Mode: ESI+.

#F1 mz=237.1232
  70.065   4 "C4H8N+"
  84.081   7 "C5H10N+"
  113.009   4
  120.081   100 "C8H10N+"
  124.069   4
  137.107   6 "C8H13N2+"
  166.086   77 "C9H12NO2+ loss of C3H5NO"
  190.123   7
  237.124   6 "C12H17N2O3+ precursor"
Call: Likely formula C12H16N2O3 ([M+H]+, ion C12H17N2O3+). (p = 0.98). RT 58 s.
Chance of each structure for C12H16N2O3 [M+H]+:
Ala-phe, CC(N)C(=O)NC(Cc1ccccc1)C(=O)O (0.30)
other (0.70)

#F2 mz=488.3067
  70.065   46 "C4H8N+"
  72.081   100 "C4H10N+"
  84.045   10 "C4H6NO+"
  84.081   60 "C5H10N+"
  86.097   81 "C5H12N+"
  102.055   9 "C4H8NO2+"
  129.102   86 "C6H13N2O+"
  130.087   46 "C6H12NO2+"
  147.113   77 "C6H15N2O2+"
  155.082   7 "C7H11N2O2+"
  171.113   6 "C8H15N2O2+"
  201.123   43 "C9H17N2O3+"
  215.139   25 "C10H19N2O3+"
  229.118   50 "C10H17N2O4+"
  242.186   8 "C12H24N3O2+"
  244.164   7
  260.198   46 "C12H26N3O3+"
  262.140   6 "C10H20N3O5+"
  270.108   6 "C11H16N3O5+"
  297.354   6
  321.872   6
  488.308   50 "C22H42N5O7+ precursor"
Call: Likely formula C22H41N5O7 ([M+H]+, ion C22H42N5O7+). Class: Polypeptides. (p = 0.99). RT 35 s.

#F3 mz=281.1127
  70.066   6
  72.081   9
  84.081   9
  86.096   10
  88.039   25 "C3H6NO2+"
  90.919   5
  116.070   5
  120.081   100 "C8H10N+"
  126.102   6
  136.076   9
  160.080   23
  164.094   7
  166.086   55 "C9H12NO2+"
  175.087   20 "C10H11N2O+"
  182.061   7
  200.071   19 "C12H10NO2+ loss of CH7NO3"
  221.090   7
  235.108   21 "C12H15N2O3+ loss of CH2O2"
Call: Level 3: C13H16N2O5 | [M+H]+ | Asp-Phe or isomer | NC(CC(=O)O)C(O)=NC(Cc1ccccc1)C(=O)O. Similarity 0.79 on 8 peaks. RT 60 s.

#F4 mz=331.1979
  70.065   16 "C4H8N+"
  72.081   33 "C4H10N+"
  84.044   8 "C4H6NO+"
  84.081   15 "C5H10N+"
  86.096   100 "C5H12N+"
  89.071   13 "C3H9N2O+"
  129.102   23 "C6H13N2O+"
  130.086   7 "C6H12NO2+"
  132.102   18 "C6H14NO2+"
  147.112   5 "C6H15N2O2+"
  154.098   11 "C7H12N3O+"
  155.081   15 "C7H11N2O2+"
  157.134   13 "C8H17N2O+"
  182.093   5 "C8H12N3O2+"
  183.075   11
  185.093   5 "C8H13N2O3+"
  185.165   7 "C10H21N2O+"
  186.123   14 "C8H16N3O2+"
  200.104   15 "C8H14N3O3+"
  210.058   20
  243.134   5 "C11H19N2O4+ loss of C3H8N2O"
  313.188   7 "C14H25N4O4+ loss of H2O"
Call: Likely formula C14H26N4O5 ([M+H]+, ion C14H27N4O5+). (p = 0.97). RT 42 s.

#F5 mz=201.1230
  56.050   4 "C3H6N+"
  70.065   9 "C4H8N+"
  72.081   50 "C4H10N+"
  74.060   18 "C3H8NO+"
  84.044   16 "C4H6NO+"
  86.096   100 "C5H12N+"
  87.055   4 "C3H7N2O+"
  87.100   4
  96.081   4 "C6H10N+"
  101.071   23 "C4H9N2O+"
  102.055   29 "C4H8NO2+ loss of C5H9NO"
  110.097   5 "C7H12N+ loss of C2H5NO3"
  128.107   20 "C7H14NO+ loss of C2H3NO2"
  138.091   16 "C8H12NO+ loss of CH5NO2"
  141.102   8 "C7H13N2O+ loss of C2H4O2"
  155.080   5
  156.102   30 "C8H14NO2+ loss of CH3NO"
  173.092   5 "C7H13N2O3+ loss of C2H4"
  173.128   64 "C8H17N2O2+ loss of CO"
  183.113   6 "C9H15N2O2+ loss of H2O"
  201.124   18 "C9H17N2O3+ precursor"
Call: Composition C9H17N2O3+; not identified further. Class: Carboxylic acids and derivatives. (p = 1.00). RT 53 s.

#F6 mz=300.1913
  70.065   100 "C4H8N+"
  84.081   15 "C5H10N+"
  86.096   43 "C5H12N+"
  116.071   5 "C5H10NO2+"
  132.102   7 "C6H14NO2+"
  141.102   44 "C7H13N2O+"
  169.097   29 "C8H13N2O2+"
  187.108   16 "C8H15N2O3+"
  229.154   71 "C11H21N2O3+ loss of C3H5NO"
  300.191   20 "C14H26N3O4+ precursor"
Call: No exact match. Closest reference: diprotin A, CCC(C)C(N)C(=O)N1CCCC1C(=O)NC(C(=O)O)C(C)CC ([M+H]+ 342.2387), shifted by -42.0470 (-C3H6). Likely C14H25N3O4, observed as [M+H]+. The scaffold is a hypothesis. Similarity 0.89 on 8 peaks. RT 58 s.

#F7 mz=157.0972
  72.081   100 "C4H10N+ loss of C3H3NO2"
  86.097   31 "C5H12N+ loss of C2HNO2"
  125.003   6
  129.102   34 "C6H13N2O+ loss of CO"
Call: Composition C7H13N2O2+; not identified further. (p = 1.00). RT 46 s.

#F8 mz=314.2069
  70.065   3 "C4H8N+"
  72.081   9 "C4H10N+"
  84.081   6 "C5H10N+"
  86.096   13 "C5H12N+"
  95.060   9 "C5H7N2+"
  110.071   58 "C5H8N3+"
  112.087   6 "C5H10N3+"
  130.065   6
  156.077   20 "C6H10N3O2+"
  268.201   33 "C14H26N3O2+ loss of CH2O2"
  314.207   100 "C15H28N3O4+ precursor"
Call: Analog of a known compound (CCCCCCCCC(=O)NC(Cc1c[nH]cn1)C(=O)O); mass difference +18.0106, +H2O. That gives C15H28N3O4+. Probably water added: a hydrated form, or a less dehydrated ion of the same compound; the site is not known. Treat the relationship as a lead only. RT 58 s.

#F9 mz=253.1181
  60.045   73 "C2H6NO+"
  70.066   5 "C4H8N+"
  84.081   10 "C5H10N+"
  110.071   9
  120.081   100 "C8H10N+ phenylalanine immonium"
  140.034   9
  154.084   5
  166.086   97 "C9H12NO2+ (piece *NC(Cc1ccccc1)C(=O)O)"
  207.113   29 "C11H15N2O2+ loss of CH2O2"
  253.118   21 "C12H17N2O4+ precursor"
Call: [M+H]+ of Ser-phe (C12H16N2O4); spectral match. NC(CO)C(=O)NC(Cc1ccccc1)C(=O)O A positional isomer or stereoisomer could give the same spectrum. Compound class: Carboxylic acids and derivatives. RT 45 s.

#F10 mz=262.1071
  70.065   80 "C4H8N+"
  72.081   38 "C4H10N+"
  84.045   20 "C4H6NO+"
  84.081   67 "C5H10N+"
  86.097   62
  91.054   66 "C7H7+"
  103.054   19 "C8H7+"
  107.049   15 "C7H7O+"
  108.045   14 "C6H6NO+"
  114.055   35 "C5H8NO2+"
  120.081   47 "C8H10N+"
  129.102   20
  130.065   58 "C9H8N+"
  130.086   43 "C6H12NO2+"
  136.076   34 "C8H10NO+"
  147.044   22 "C9H7O2+"
  147.113   17
  156.081   55 "C11H10N+"
  198.092   38 "C13H12NO+ loss of CH2O2 + H2O"
  216.103   43 "C13H14NO2+ loss of CH2O2"
  216.123   17
  262.106   100 "C14H16NO4+ precursor"
Call: Composition C14H16NO4+; not identified further. Class: Carboxylic acids and derivatives. (p = 0.99). RT 35 s.

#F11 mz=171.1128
  72.081   17 "C4H10N+ loss of C4H5NO2"
  75.056   6 "C2H7N2O+ loss of C6H8O"
  86.096   100 "C5H12N+ loss of C3H3NO2"
  143.118   24 "C7H15N2O+ loss of CO"
Call: Composition C8H15N2O2+; not identified further. Class: Carboxylic acids and derivatives. (p = 1.00). RT 33 s.

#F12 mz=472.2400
  70.065   100 "C4H8N+"
  72.081   6 "C4H10N+"
  84.081   10 "C5H10N+"
  86.097   26 "C5H12N+"
  102.055   6 "C4H8NO2+"
  108.088   6
  129.102   30 "C6H13N2O+"
  133.060   25 "C4H9N2O3+"
  199.108   29 "C9H15N2O3+"
  212.103   6 "C9H14N3O3+"
  215.139   8 "C10H19N2O3+"
  227.103   56 "C10H15N2O4+"
  246.146   8 "C10H20N3O4+"
  340.187   7 "C16H26N3O5+"
  399.780   7
Call: Likely formula C20H33N5O8 ([M+H]+, ion C20H34N5O8+). Class: Polypeptides. (p = 0.99). RT 41 s.
Chance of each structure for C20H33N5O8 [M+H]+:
CCC(C)C(NC(=O)C(CCC(=O)O)NC(=O)C1CCCN1)C(=O)NC(CC(N)=O)C(=O)O (in silico) (0.08)
CC(C)CC(NC(=O)C(CCC(=O)O)NC(=O)C1CCCN1)C(=O)NC(CC(N)=O)C(=O)O (in silico) (0.07)
other (0.85)

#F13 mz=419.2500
  70.066   28 "C4H8N+"
  72.081   100 "C4H10N+"
  74.060   20 "C3H8NO+"
  84.081   26 "C5H10N+"
  86.097   95 "C5H12N+"
  101.071   14 "C4H9N2O+"
  110.072   9 "C5H8N3+"
  120.081   4 "C8H10N+"
  129.102   4 "C6H13N2O+"
  130.086   5 "C6H12NO2+"
  141.066   6 "C6H9N2O2+"
  173.091   5 "C7H13N2O3+"
  173.128   97 "C8H17N2O2+"
  175.119   19 "C6H15N4O2+"
  185.164   8 "C10H21N2O+"
  187.145   5 "C9H19N2O2+"
  201.123   69 "C9H17N2O3+"
  207.098   6 "C7H15N2O5+"
  215.139   4 "C10H19N2O3+"
  217.081   5 "C8H13N2O5+"
  219.134   40 "C9H19N2O4+"
  401.238   6 "C18H33N4O6+ loss of H2O"
Call: Likely formula C18H34N4O7 ([M+H]+, ion C18H35N4O7+). (p = 0.93). RT 36 s.

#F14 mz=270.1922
  98.060   8 "C5H8NO+"
  183.149   29 "C10H19N2O+ loss of C2H5N3O"
  211.144   100 "C11H19N2O2+ loss of CH5N3"
  212.148   4
  253.166   15 "C12H21N4O2+ loss of NH3"
  270.192   99 "C12H24N5O2+ precursor"
Call: Likely formula C12H23N5O2 ([M+H]+, ion C12H24N5O2+). (p = 0.98). RT 39 s.
Chance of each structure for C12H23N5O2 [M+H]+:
cyclo(L-Leu-Arg), CC(C)CC1NC(=O)C(CCCNC(=N)N)NC1=O (0.44)
CCC(C)C1NC(=O)C(CCCNC(=N)N)NC1=O (in silico) (0.07)
other (0.49)

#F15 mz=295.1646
  72.081   4 "C4H10N+"
  84.081   9 "C5H10N+"
  114.066   5
  120.081   100 "C8H10N+"
  121.084   4
  148.060   11 "C5H10NO4+"
  150.091   25 "C9H12NO+"
  295.165   14 "C15H23N2O4+ precursor"
Call: Composition C15H23N2O4+; not identified further. Class: Carboxylic acids and derivatives. (p = 1.00). RT 32 s.

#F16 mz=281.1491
  55.055   3 "C4H7+"
  58.066   2 "C3H8N+"
  60.081   8 "C3H10N+"
  72.081   44 "C4H10N+"
  91.054   2 "C7H7+"
  107.049   3 "C7H7O+"
  119.049   2 "C8H7O+"
  120.081   7 "C8H10N+"
  121.084   3
  122.060   3 "C7H8NO+"
  123.079   2
  134.060   11 "C8H8NO+"
  136.076   26 "C8H10NO+"
  148.075   2 "C9H10NO+"
  165.055   3 "C9H9O3+"
  176.071   4 "C10H10NO2+"
  182.081   5 "C9H12NO3+ loss of C5H9NO"
  235.116   7
  235.144   25 "C13H19N2O2+ loss of CH2O2"
  263.111   4
  281.149   100 "C14H21N2O4+ precursor"
Call: Composition C14H21N2O4+; not identified further. Class: Carboxylic acids and derivatives. (p = 0.98). RT 34 s.
Chance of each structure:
C[N+](C)(C)CC(=O)NC(Cc1ccc(O)cc1)C(=O)O as [M]+ (0.30)
Val-Tyr, CC(C)C(N)C(=O)NC(Cc1ccc(O)cc1)C(=O)O as [M+H]+ (0.09)
other (0.61)

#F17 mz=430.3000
  54.060   4
  55.085   4
  70.066   12 "C4H8N+"
  72.081   19 "C4H10N+"
  80.056   5
  84.081   22 "C5H10N+"
  86.097   100 "C5H12N+"
  129.102   12 "C6H13N2O+"
  130.087   9 "C6H12NO2+"
  143.118   28 "C7H15N2O+"
  147.113   30 "C6H15N2O2+"
  185.165   6 "C10H21N2O+"
  201.087   6 "C8H13N2O4+"
  260.199   10
  284.195   6
  322.114   6
  355.113   6
  430.302   27 "C20H40N5O5+ precursor"
Call: Likely formula C20H39N5O5 ([M+H]+, ion C20H40N5O5+). Class: Polypeptides. (p = 0.96). RT 57 s.

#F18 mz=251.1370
  68.884   3
  84.081   6 "C5H10N+"
  85.032   3
  86.097   5 "C5H12N+"
  110.071   16
  138.052   70 "C5H9NNaO2+"
  149.061   4 "C9H9O2+"
  154.084   53 "C6H13NNaO2+ loss of C5H7NO"
  179.834   4
  251.136   100 "C11H20N2NaO3+ precursor"
Call: Likely formula C11H20N2O3 ([M+Na]+, ion C11H20N2NaO3+). (p = 0.97). RT 55 s.
Chance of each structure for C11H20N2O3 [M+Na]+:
Leucylproline, CC(C)CC(N)C(=O)N1CCCC1C(=O)O (0.20)
H-Ile-Pro-OH, CCC(C)C(N)C(=O)N1CCCC1C(=O)O (0.13)
Pro-ile, CCC(C)C(NC(=O)C1CCCN1)C(=O)O (0.05)
other (0.62)

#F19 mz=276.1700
  84.081   30 "C5H10N+"
  91.054   19 "C7H7+"
  112.076   9 "C6H10NO+"
  120.081   27 "C8H10N+"
  129.102   12 "C6H13N2O+"
  130.065   6 "C9H8N+"
  175.087   25 "C10H11N2O+"
  186.128   7 "C13H16N+ loss of C2H6N2O2"
  203.082   9 "C11H11N2O2+ loss of C4H11N"
  231.149   20 "C14H19N2O+ loss of CH3NO"
  259.144   100 "C15H19N2O2+ loss of NH3"
  260.147   6
  276.170   58 "C15H22N3O2+ precursor"
Call: Composition C15H22N3O2+; not identified further. Class: Carboxylic acids and derivatives. (p = 1.00). RT 33 s.
Chance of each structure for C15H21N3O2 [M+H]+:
3-(4-aminobutyl)-6-benzylpiperazine-2,5-dione, NCCCCC1NC(=O)C(Cc2ccccc2)NC1=O (0.41)
other (0.59)

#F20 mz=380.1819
  70.065   100 "C4H8N+"
  72.081   8 "C4H10N+"
  74.060   7 "C3H8NO+"
  84.081   9 "C5H10N+"
  86.096   22 "C5H12N+"
  129.101   6 "C6H13N2O+"
  130.103   6
  136.076   28 "C8H10NO+"
  150.090   5
  156.077   6 "C6H10N3O2+"
  168.135   5
  199.108   7 "C9H15N2O3+"
  217.118   33 "C9H17N2O4+"
  233.128   10 "C13H17N2O2+"
  279.132   6
  300.708   6
  380.186   25 "C18H26N3O6+ precursor"
Call: Likely formula C18H25N3O6 ([M+H]+, ion C18H26N3O6+). (p = 0.97). RT 43 s.
Chance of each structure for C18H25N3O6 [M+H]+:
Tyr-Pro-Thr, CC(O)C(NC(=O)C1CCCN1C(=O)C(N)Cc1ccc(O)cc1)C(=O)O (0.49)
Thr-Pro-Tyr, CC(O)C(N)C(=O)N1CCCC1C(=O)NC(Cc1ccc(O)cc1)C(=O)O (0.04)
other (0.47)

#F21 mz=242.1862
  83.060   25 "C4H7N2+"
  84.044   7 "C4H6NO+"
  84.081   18 "C5H10N+"
  85.040   6 "C3H5N2O+"
  86.096   25 "C5H12N+"
  112.076   7 "C6H10NO+"
  113.107   6 "C6H13N2+"
  129.102   7 "C6H13N2O+"
  132.102   4 "C6H14NO2+"
  141.102   23 "C7H13N2O+"
  152.143   4 "C10H18N+ loss of C2H6N2O2"
  169.097   6 "C8H13N2O2+ loss of C4H11N"
  196.144   10 "C10H18N3O+ loss of C2H6O"
  197.128   7 "C10H17N2O2+ loss of C2H7N"
  197.165   23 "C11H21N2O+ loss of CH3NO"
  225.160   100 "C12H21N2O2+ loss of NH3"
  242.186   56 "C12H24N3O2+ precursor"
Call: Best ion formula, uncertain: C12H24N3O2+. (p = 0.69). RT 32 s.
Chance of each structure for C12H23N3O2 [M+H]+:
3-(4-aminobutyl)-6-(2-methylpropyl)piperazine-2,5-dione, CC(C)CC1NC(=O)C(CCCCN)NC1=O (0.28)
3-(4-aminobutyl)-6-[(2S)-butan-2-yl]piperazine-2,5-dione, CCC(C)C1NC(=O)C(CCCCN)NC1=O (in silico) (0.04)
other (0.68)

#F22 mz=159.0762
  56.050   4 "C3H6N+"
  60.045   26 "C2H6NO+ loss of C4H5NO2"
  69.045   11 "C3H5N2+ loss of C3H6O3"
  70.065   17 "C4H8N+ loss of C2H3NO3"
  72.081   16 "C4H10N+ loss of C2HNO3"
  74.060   100 "C3H8NO+ loss of C3H3NO2"
  84.045   14 "C4H6NO+ loss of C2H5NO2"
  84.081   4 "C5H10N+ loss of CHNO3"
  86.060   51 "C4H8NO+ loss of C2H3NO2"
  87.055   23 "C3H7N2O+ loss of C3H4O2"
  90.947   4
  96.044   46 "C5H6NO+ loss of CH5NO2"
  102.055   14 "C4H8NO2+ loss of C2H3NO"
  113.071   33 "C5H9N2O+ loss of CH2O2"
  114.055   6 "C5H8NO2+ loss of CH3NO"
  114.092   11
  124.039   5 "C6H6NO2+ loss of H2O + NH3"
  130.065   5
  131.081   23 "C5H11N2O2+ loss of CO"
  132.044   11
  132.081   20
  159.080   7
Call: Composition C6H11N2O3+; not identified further. (p = 0.98). RT 42 s.
Chance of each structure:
Glycyl-dl-threonine, CC(O)C(NC(=O)CN)C(=O)O as [M+H-H2O]+ (0.30)
3-(1-hydroxyethyl)piperazine-2,5-dione, CC(O)C1NC(=O)CNC1=O as [M+H]+ (0.22)
other (0.48)

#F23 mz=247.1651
  70.065   6 "C4H8N+"
  72.081   9 "C4H10N+"
  74.060   6 "C3H8NO+"
  84.081   5 "C5H10N+"
  86.097   100 "C5H12N+"
  88.040   6 "C3H6NO2+"
  110.072   5
  116.071   18 "C5H10NO2+"
  120.081   23 "C8H10N+"
  132.102   17 "C6H14NO2+"
  134.081   38 "C5H12NO3+"
  144.066   5 "C6H10NO3+"
  201.123   10 "C9H17N2O3+ loss of C2H6O"
  229.155   5 "C11H21N2O3+ loss of H2O"
Call: Likely formula C11H22N2O4 ([M+H]+, ion C11H23N2O4+). Class: Carboxylic acids and derivatives. (p = 0.99). RT 54 s.
Chance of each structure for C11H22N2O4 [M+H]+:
CC(C)CC(N)C(=O)NC(C(=O)O)C(C)CO (in silico) (0.08)
CCC(C)C(N)C(=O)NC(C(=O)O)C(C)CO (in silico) (0.05)
other (0.87)

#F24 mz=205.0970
  84.081   10 "C5H10N+"
  120.081   100 "C8H10N+ loss of C3H3NO2"
  132.081   4 "C9H10N+ loss of C2H3NO2"
  146.060   27 "C9H8NO+ loss of C2H5NO"
  177.103   12 "C10H13N2O+ loss of CO"
  188.070   35 "C11H10NO2+ loss of NH3"
  205.097   11 "C11H13N2O2+ precursor"
Call: Composition C11H13N2O2+; not identified further. (p = 1.00). RT 51 s.
Chance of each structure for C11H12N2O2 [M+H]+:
O=C1CNC(=O)C(Cc2ccccc2)N1 (0.25)
other (0.75)

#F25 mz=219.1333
  56.050   4 "C3H6N+"
  60.045   30 "C2H6NO+"
  70.065   6 "C4H8N+"
  72.061   5
  72.081   27 "C4H10N+"
  74.060   39 "C3H8NO+"
  84.044   7 "C4H6NO+"
  84.081   6 "C5H10N+"
  85.897   5
  86.096   51 "C5H12N+"
  86.101   7
  90.055   12 "C3H8NO2+"
  95.048   6 "C6H7O+"
  118.087   7 "C5H12NO2+"
  120.081   100 "C8H10N+ loss of CH9NO4"
  132.102   36 "C6H14NO2+ loss of C3H5NO2"
  173.129   21 "C8H17N2O2+ loss of CH2O2"
  201.122   5
  219.135   10 "C9H19N2O4+ precursor"
Call: Likely formula C9H18N2O4 ([M+H]+, ion C9H19N2O4+). Class: Carboxylic acids and derivatives. (p = 0.98). RT 50 s.
Chance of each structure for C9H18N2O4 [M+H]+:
Serylleucine, CC(C)CC(NC(=O)C(N)CO)C(=O)O (0.07)
Ser-Ile, CCC(C)C(NC(=O)C(N)CO)C(=O)O (0.03)
other (0.90)

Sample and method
Species: Mus musculus
Instrument: Q Exactive
Sample metadata: setting: normal light:dark cycle; treatment: heat-killed Mycobacterium vaccae immunization (vs vehicle); strain: C57BL/6N; material: feces; method: C18 reverse phase, positive mode, Q Exactive; latitude and longitude as deposited: 40.10 N, 107.25 W; social defeat: SHC; time: day 48
Title: ONR Primary - Stool
Keywords: GNPS, stool, sleep, metabolomics
